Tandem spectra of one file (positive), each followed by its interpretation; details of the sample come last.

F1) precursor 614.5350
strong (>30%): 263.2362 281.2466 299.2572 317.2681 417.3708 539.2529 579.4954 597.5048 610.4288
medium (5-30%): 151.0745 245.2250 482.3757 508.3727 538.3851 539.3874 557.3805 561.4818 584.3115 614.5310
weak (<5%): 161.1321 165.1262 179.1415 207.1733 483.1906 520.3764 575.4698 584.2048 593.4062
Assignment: The ion is C36H72NO6+. Estimated probability 0.95. Observed at 179 s.
Peak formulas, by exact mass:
- 614.5310: C36H72NO6+ (precursor)
- 597.5048: C36H69O6+ loss of NH3
- 579.4954: C36H67O5+ loss of H2O + NH3
- 317.2681: C18H37O4+
- 299.2572: C18H35O3+
- 281.2466: C18H33O2+
- 263.2362: C18H31O+
- 245.2250: C18H29+
- 151.0745: C9H11O2+

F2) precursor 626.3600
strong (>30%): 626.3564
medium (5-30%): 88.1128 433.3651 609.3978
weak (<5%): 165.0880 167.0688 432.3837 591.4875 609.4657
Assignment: Not annotated. Observed at 181 s.

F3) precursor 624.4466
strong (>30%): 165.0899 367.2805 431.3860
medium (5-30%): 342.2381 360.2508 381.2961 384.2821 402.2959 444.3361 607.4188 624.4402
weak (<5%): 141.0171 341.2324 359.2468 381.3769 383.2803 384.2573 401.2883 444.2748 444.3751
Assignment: Ion C35H62NO8+, likely [M+NH4]+ of C35H58O8; structure open. Likely class: Prenol lipids. Estimated probability 0.94. Observed at 188 s.
Peak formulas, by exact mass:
- 624.4402: C35H62NO8+ (precursor)
- 607.4188: C35H59O8+ loss of NH3
- 431.3860: C29H51O2+
- 381.2961: C23H41O4+
- 367.2805: C22H39O4+
- 360.2508: C22H34NO3+
- 341.2324: C19H33O5+
- 165.0899: C10H13O2+
Structure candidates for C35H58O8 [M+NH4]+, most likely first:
- Cc1c(C)c2c(c(C)c1OC1OC(C(=O)O)C(O)C(O)C1O)CCC(C)(CCCC(C)CCCC(C)CCCC(C)C)O2 (in silico) 20%
- not listed 80%

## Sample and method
Run type: pooled QC
Dataset: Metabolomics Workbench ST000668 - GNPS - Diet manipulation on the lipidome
Keywords: Metabolomics Workbench, ST000668, MS analysis
